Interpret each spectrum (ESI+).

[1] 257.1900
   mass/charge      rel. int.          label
        67.055             99        C5H7+
        81.071            116        C6H9+
        93.070            148        C7H9+
        95.086            189       C7H11+
       105.070            149        C8H9+
       107.086            175       C8H11+
       109.065             89       C7H9O+
       109.101             95       C8H13+
       119.086            179       C9H11+
       121.101            865       C9H13+
       131.086            131      C10H11+
       135.081            243      C9H11O+
       143.086            122      C11H11+
       145.101            161      C11H13+
       157.101            187      C12H13+
       159.117            166 C12H15+ (C6H10O lost)
       173.132            180 C13H17+ (C5H8O lost)
       183.117            106 C14H15+ (C4H10O lost)
       199.148            367 C15H19+ (C3H6O lost)
       213.164            126 C16H21+ (C2H4O lost)
       239.179            136 C18H23+ (H2O lost)
       257.190            999    precursor
Call: The ion is C18H25O+. Likely class: Prenol lipids. CE 27.5.

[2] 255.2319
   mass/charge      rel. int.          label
        55.055            323        C4H7+
        57.071            769        C4H9+
        67.055            302        C5H7+
        69.071            989        C5H9+
        71.086            557       C5H11+
        81.071            648        C6H9+
        83.086            999       C6H11+
        85.102            321       C6H13+
        93.071            425        C7H9+
        95.086            529       C7H11+
        97.066            361       C6H9O+
        97.102            645       C7H13+
       107.086            372       C8H11+
       109.102            286       C8H13+
       111.081            221      C7H11O+
       121.101            356       C9H13+
       125.096            271      C8H13O+
       135.117            450      C10H15+
       149.133            377
       163.148            267
       219.210            529 C16H27+ (2 H2O lost)
       237.222            333 C16H29O+ (H2O lost)
Call: The ion is C16H31O2+. Likely class: Fatty Acyls. CE 27.5.

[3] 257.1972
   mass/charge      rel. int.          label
        72.045             12      C3H6NO+
        72.082             52      C4H10N+
        84.056             25      C3H6N3+
        85.059              5
       114.092             61     C6H12NO+
       126.103             13     C6H12N3+
       144.113             91    C6H14N3O+
       196.145              8 C10H18N3O+ (C2H7NO lost)
       198.160             56 C10H20N3O+ (C2H5NO lost)
       239.186             11 C12H23N4O+ (H2O lost)
       257.197            999    precursor
Call: Ion C12H25N4O2+, likely [M+H]+ of C12H24N4O2; structure open. CE 27.5.

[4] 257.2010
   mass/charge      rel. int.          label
       144.081            364     C10H10N+
       145.089             31
       158.097             42 C11H12N+ (C6H13N lost)
       170.096            362 C12H12N+ (C5H13N lost)
       171.104            102    C12H13N+•
       187.122             20 C12H15N2+ (C5H10 lost)
       188.131            304   C12H16N2+•
       214.159              9
       240.175             21 C17H22N+ (NH3 lost)
       257.201            999    precursor
Call: Ion C17H25N2+, likely [M+H]+ of C17H24N2; structure open. Likely class: Indoles and derivatives. CE 27.5.
Structure candidates for C17H24N2 [M+H]+, most likely first: CC(C)=CCC12CCN(C)C1N(C)c1ccccc12, p=36% | C=CC(C)(C)C12CCN(C)C1N(C)c1ccccc12 (in silico), p=4% | other, p=60%

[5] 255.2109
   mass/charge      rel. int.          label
        57.071             40        C4H9+
        62.024             33
        81.071             69        C6H9+
        85.963             41
        93.070             73        C7H9+
        95.086             64       C7H11+
       103.918             37
       105.070             84        C8H9+
       107.086             76       C8H11+
       131.085             49      C10H11+
       145.101             84      C11H13+
       147.117            183      C11H15+
       159.117            255 C12H15+ (C7H12 lost)
       161.133            575 C12H17+ (C7H10 lost)
       173.133             86 C13H17+ (C6H10 lost)
       255.211            999    precursor
Call: The ion is C19H27+. CE 27.5.
Structure candidates for C19H30O2 [M+H-2H2O]+, most likely first: CC12CCC3C(CCC4CC(O)CCC43C)C1=CCC2O, p=7% | CC12C=CCC1C1C(O)CC3CC(O)CCC3(C)C1CC2, p=5% | other, p=88%

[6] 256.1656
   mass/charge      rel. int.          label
        70.066             55       C4H8N+
        71.061             31
        84.056            640      C3H6N3+
        93.070             32
        95.086             32
        96.056            162      C4H6N3+
        98.072            121      C4H8N3+
       109.101             36
       114.067            331     C4H8N3O+
       121.101             48       C9H13+
       132.958             31
       136.087             47     C7H10N3+
       137.096             30
       149.096             56     C10H13O+
       150.128             48     C10H16N+
       178.122             74 C11H16NO+ (CH6N2O2 lost)
       191.972             48
       192.150            129 C11H18N3+ (CH2O2 + H2O lost)
       220.144            109 C12H18N3O+ (2 H2O lost)
       226.155             69 C11H20N3O2+ (CH2O lost)
       238.155            926 C12H20N3O2+ (H2O lost)
       256.165            999    precursor
Call: Ion C12H22N3O3+, likely [M+H]+ of C12H21N3O3; structure open. CE 27.5.
Structure candidates for C12H21N3O3 [M+H]+, most likely first: CC(C)=CCCC(C(=O)O)C1NC(=N)NCC1O (in silico), p=7% | CC(C)=CCCC(C(=O)O)C1CN(CO)C(=N)N1 (in silico), p=5% | other, p=88%

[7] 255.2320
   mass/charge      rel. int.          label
        55.055            408        C4H7+
        57.071            603        C4H9+
        67.055            326        C5H7+
        69.071            999        C5H9+
        71.086            441       C5H11+
        81.071            455        C6H9+
        83.086            728       C6H11+
        85.102            200       C6H13+
        93.071            520        C7H9+
        95.086            497       C7H11+
        97.065            250       C6H9O+
        97.102            529       C7H13+
       107.086            301       C8H11+
       109.102            283       C8H13+
       111.117            169       C8H15+
       121.102            363       C9H13+
       125.096            214      C8H13O+
       135.117            410      C10H15+
       149.133            335
       163.148            233
       219.211            527 C16H27+ (2 H2O lost)
       237.222            213 C16H29O+ (H2O lost)
Call: The ion is C16H31O2+. Likely class: Fatty Acyls. CE 27.5.

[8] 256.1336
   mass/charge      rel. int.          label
       132.959             14
       144.081             35     C10H10N+
       150.969             19
       157.089            459    C11H11N+•
       158.097             73 C11H12N+ (C5H6O2 lost)
       168.080             35 C12H10N+ (C4H8O2 lost)
       170.096             58 C12H12N+ (C4H6O2 lost)
       175.099             12
       181.089             16
       182.097            121 C13H12N+ (C3H6O2 lost)
       183.104            245    C13H13N+•
       191.973             16
       195.104            181    C14H13N+•
       196.112             68 C14H14N+ (C2H4O2 lost)
       196.170             12
       209.059             11
       210.128            262 C15H16N+ (CH2O2 lost)
       211.136             53    C15H17N+•
       212.144             36 C15H18N+ (CO2 lost)
       227.095             13
       238.123             33 C16H16NO+ (H2O lost)
       256.133            999    precursor
Call: Ion C16H18NO2+, likely [M+H]+ of C16H17NO2; structure open. CE 27.5.

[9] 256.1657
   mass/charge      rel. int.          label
        72.081             20
        84.056            645      C3H6N3+
        85.064             44       C5H9O+
        95.086             70       C7H11+
        96.056             22
       110.072             69      C5H8N3+
       178.134             82 C10H16N3+ (C2H6O3 lost)
       224.139            999 C11H18N3O2+ (CH4O lost)
       256.166             81    precursor
Call: Ion C12H22N3O3+, likely [M+H]+ of C12H21N3O3; structure open. Likely class: Hydroxy acids and derivatives. CE 27.5.

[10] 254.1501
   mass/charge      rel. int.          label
        84.056             88      C3H6N3+
       121.029            999      C7H5O2+
       134.045             28
       236.140             67 C12H18N3O2+ (H2O lost)
       254.150            135    precursor
Call: Formula C12H19N3O3 ([M+H]+), rings plus double bonds: 5. No structure assigned. CE 27.5.

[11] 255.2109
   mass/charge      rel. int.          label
        81.071             49        C6H9+
        93.070             47        C7H9+
        95.086            143       C7H11+
       105.070             47        C8H9+
       107.086             56       C8H11+
       109.102            131       C8H13+
       119.086             65       C9H11+
       121.102             40       C9H13+
       123.117             49       C9H15+
       133.101             53      C10H13+
       135.117            113      C10H15+
       143.086             61      C11H11+
       145.101            107      C11H13+
       147.116             62      C11H15+
       157.101            161 C12H13+ (C7H14 lost)
       159.117            131 C12H15+ (C7H12 lost)
       161.132             60 C12H17+ (C7H10 lost)
       171.117            168 C13H15+ (C6H12 lost)
       185.133            132 C14H17+ (C5H10 lost)
       199.148            278 C15H19+ (C4H8 lost)
       213.164            122 C16H21+ (C3H6 lost)
       255.211            999    precursor
Call: The ion is C19H27+. CE 27.5.

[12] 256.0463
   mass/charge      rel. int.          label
        72.081              9      C4H10N+
       137.060             22      C8H9O2+
       149.006              9      C8H5OS+
       171.965             63   C6H4O2S2+•
       172.973             46 C6H5O2S2+ (C5H9N lost)
       199.984             26 C7H6NO2S2+ (C4H8 lost)
       227.007             23  C9H9NO2S2+•
       228.015             85 C9H10NO2S2+ (C2H4 lost)
       233.011              8
       256.046            999    precursor
Call: Ion C11H14NO2S2+; neutral C11H13NO2S2, RDBE 6; structure open. CE 27.5.

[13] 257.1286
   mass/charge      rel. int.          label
        67.055             84        C5H7+
        69.071             41        C5H9+
        81.071            127        C6H9+
        95.086            214       C7H11+
       120.044             37      C7H6NO+
       144.024             35
       184.112            116 C13H14N+ (C2H3NO2 lost)
       197.084            106   C13H11NO+•
       200.094            159  C12H12N2O+•
       201.138            108 C13H17N2+ (C2O2 lost)
       211.086             36 C13H11N2O+ (C2H6O lost)
       212.107            171 C14H14NO+ (CH3NO lost)
       213.066             65 C12H9N2O2+ (C3H8 lost)
       214.111             97  C13H14N2O+•
       227.082             79 C13H11N2O2+ (C2H6 lost)
       228.089            310
       229.098            266 C13H13N2O2+ (C2H4 lost)
       229.134            553 C14H17N2O+ (CO lost)
       240.101             37
       241.097            121
       242.105            507 C14H14N2O2+•
       257.129            999    precursor
Call: The ion is C15H17N2O2+. CE 27.5.

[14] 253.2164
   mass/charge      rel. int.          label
        55.055            559        C4H7+
        67.055            419        C5H7+
        69.071            999        C5H9+
        81.071            844        C6H9+
        83.086            721       C6H11+
        91.055            227        C7H7+
        93.070            302        C7H9+
        95.086            791       C7H11+
        97.102            628       C7H13+
       105.070            303        C8H9+
       107.086            275       C8H11+
       109.102            435       C8H13+
       111.117            306       C8H15+
       119.086            310       C9H11+
       121.102            434       C9H13+
       123.117            253       C9H15+
       133.101            427      C10H13+
       135.117            331      C10H15+
       147.117            302
       217.195            597 C16H25+ (2 H2O lost)
       235.205            390
       253.217            303    precursor
Call: The ion is C16H29O2+. Likely class: Fatty Acyls. CE 27.5.

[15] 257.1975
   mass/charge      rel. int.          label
        72.045             21
        72.082             54      C4H10N+
        84.082             21
       113.108            218     C6H13N2+
       114.092            619     C6H12NO+
       115.087             91    C5H11N2O+
       131.118            147    C6H15N2O+
       138.127             21
       156.113            256    C7H14N3O+
       173.140            215 C7H17N4O+ (C5H8O lost)
       197.165             43 C11H21N2O+ (CH4N2O lost)
       215.176             98 C11H23N2O2+ (CH2N2 lost)
       240.170             23
       257.197            999    precursor
Call: Ion C12H25N4O2+, likely [M+H]+ of C12H24N4O2; structure open. Likely class: Carboxylic acids and derivatives. CE 27.5.
Structure candidates for C12H24N4O2 [M+H]+, most likely first: CC(=O)NCCCCN(CC=C(C)CO)C(=N)N, p=40% | other, p=60%

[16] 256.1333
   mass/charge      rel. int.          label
        50.912             19
        59.963             21
        84.056             23
        87.073             17
        89.077             23
       123.044             28      C7H7O2+
       132.958            149
       150.969             38
       157.089            506    C11H11N+•
       170.096             23 C12H12N+ (C4H6O2 lost)
       182.097            122 C13H12N+ (C3H6O2 lost)
       183.104            205    C13H13N+•
       191.972            101
       195.105            272    C14H13N+•
       196.111             33
       197.120             39
       209.983             32
       210.128            460 C15H16N+ (CH2O2 lost)
       211.136             35
       212.144             32 C15H18N+ (CO2 lost)
       256.133            999    precursor
Call: Ion C16H18NO2+, likely [M+H]+ of C16H17NO2; structure open. CE 27.5.

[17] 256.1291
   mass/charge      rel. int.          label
        84.056            932      C3H6N3+
       210.124             55 C10H16N3O2+ (CH2O2 lost)
       238.119             25
       256.129            999    precursor
Call: Ion C11H18N3O4+, likely [M+H]+ of C11H17N3O4; structure open. CE 27.5.
Structure candidates for C11H17N3O4 [M+H]+, most likely first: CC(C(=O)O)C(C)c1nc(N2CCOCC2)no1, p=15% | Cc1nnc(C2CCCO2)n1CCC(O)C(=O)O, p=4% | other, p=81%

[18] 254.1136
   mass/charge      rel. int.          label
        60.056             20
        84.056            928      C3H6N3+
        85.064             24
       148.075             30
       194.081             71 C10H12NO3+ (CH4N2O lost)
       208.109             59 C10H14N3O2+ (CH2O2 lost)
       236.104             34
       254.113            999    precursor
Call: Ion C11H16N3O4+, likely [M+H]+ of C11H15N3O4; structure open. CE 27.5.
Structure candidates for C11H15N3O4 [M+H]+, most likely first: CC1=CC(CC(C(=O)O)C2CN=C(N)N2)OC1=O, p=45% | other, p=55%

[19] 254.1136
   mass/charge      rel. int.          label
        84.056            999      C3H6N3+
       148.076             47     C9H10NO+
       166.086             20
       194.081            122 C10H12NO3+ (CH4N2O lost)
       208.108             59 C10H14N3O2+ (CH2O2 lost)
       236.103             20
       254.114            972    precursor
Call: Ion C11H16N3O4+, likely [M+H]+ of C11H15N3O4; structure open. CE 27.5.
Structure candidates for C11H15N3O4 [M+H]+, most likely first: CC1=CC(CC(C(=O)O)C2CN=C(N)N2)OC1=O, p=45% | other, p=55%

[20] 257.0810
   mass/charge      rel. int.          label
        91.055            824        C7H7+
       107.050             59       C7H7O+
       119.049            809       C8H7O+
       120.057             60
       121.029             20
       152.062             20
       153.070             20
       163.039            117 C9H7O3+ (C6H6O lost)
       165.070            119 C13H9+ (C2H4O4 lost)
       167.086             74 C13H11+ (C2H2O4 lost)
       177.070             50 C14H9+ (CH4O4 lost)
       183.081             72 C13H11O+ (C2H2O3 lost)
       193.064             68 C14H9O+ (CH2O2 + H2O lost)
       195.081             65 C14H11O+ (CH2O3 lost)
       211.075             88 C14H11O2+ (CH2O2 lost)
       213.091             48 C14H13O2+ (CO2 lost)
       221.060             65 C15H9O2+ (2 H2O lost)
       239.070            999 C15H11O3+ (H2O lost)
       257.081            324    precursor
Call: Ion C15H13O4+, likely [M+H]+ of C15H12O4; structure open. CE 27.5.
Structure candidates for C15H12O4 [M+H]+, most likely first: Hydrangenol, O=C1OC(c2ccc(O)cc2)Cc2cccc(O)c21, p=7% | O=C(O)c1cc(O)cc(C=Cc2ccc(O)cc2)c1 (in silico), p=5% | other, p=88%

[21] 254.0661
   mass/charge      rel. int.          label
        84.056             29
       121.029            999      C7H5O2+
       134.045             30
Call: The ion is C11H12NO6+. Likely class: Carboxylic acids and derivatives. CE 27.5.

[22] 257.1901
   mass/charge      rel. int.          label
        93.071             92        C7H9+
        95.086            119       C7H11+
       107.086            169       C8H11+
       109.102            122       C8H13+
       119.086            121       C9H11+
       121.101            950       C9H13+
       129.070             53       C10H9+
       131.086            161      C10H11+
       133.102             56      C10H13+
       135.081            261      C9H11O+
       143.086            145      C11H11+
       145.101            155      C11H13+
       157.101            164      C12H13+
       159.117            123 C12H15+ (C6H10O lost)
       171.117            123 C13H15+ (C5H10O lost)
       173.132            156 C13H17+ (C5H8O lost)
       183.117             98 C14H15+ (C4H10O lost)
       197.133             96 C15H17+ (C3H8O lost)
       199.148            426 C15H19+ (C3H6O lost)
       213.164            118 C16H21+ (C2H4O lost)
       239.179            135 C18H23+ (H2O lost)
       257.190            999    precursor
Call: The ion is C18H25O+. Likely class: Prenol lipids. CE 27.5.

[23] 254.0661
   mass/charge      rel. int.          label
        84.056             93
       121.029            999      C7H5O2+
       134.045             33
Call: The ion is C11H12NO6+. Likely class: Carboxylic acids and derivatives. CE 27.5.

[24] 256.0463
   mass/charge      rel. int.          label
        72.081              9      C4H10N+
       137.060             22      C8H9O2+
       149.006              9      C8H5OS+
       171.965             63   C6H4O2S2+•
       172.973             46 C6H5O2S2+ (C5H9N lost)
       199.984             26 C7H6NO2S2+ (C4H8 lost)
       227.007             23  C9H9NO2S2+•
       228.015             85 C9H10NO2S2+ (C2H4 lost)
       233.011              8
       256.046            999    precursor
Call: Formula only (level 4): C11H13NO2S2, [M+H]+. CE 27.5.

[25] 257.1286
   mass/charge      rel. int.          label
        92.050             33       C6H6N+
        95.086             34       C7H11+
       120.044             50      C7H6NO+
       122.060             34      C7H8NO+
       144.024             20
       160.076             37 C10H10NO+ (C5H7NO lost)
       184.112             69 C13H14N+ (C2H3NO2 lost)
       186.115             38
       187.086             74 C11H11N2O+ (C4H6O lost)
       197.084             42
       200.094             85
       201.138            152 C13H17N2+ (C2O2 lost)
       212.107            147 C14H14NO+ (CH3NO lost)
       213.065             43
       214.107             65
       227.081             44 C13H11N2O2+ (C2H6 lost)
       228.089            143 C13H12N2O2+•
       229.099            160 C13H13N2O2+ (C2H4 lost)
       229.133            679 C14H17N2O+ (CO lost)
       241.097             50 C14H13N2O2+ (CH4 lost)
       242.105            126 C14H14N2O2+•
       257.128            999    precursor
Call: The ion is C15H17N2O2+. CE 27.5.

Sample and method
Source given for the study: Selaginella moellendorffii
Instrument: Q Exactive
Study: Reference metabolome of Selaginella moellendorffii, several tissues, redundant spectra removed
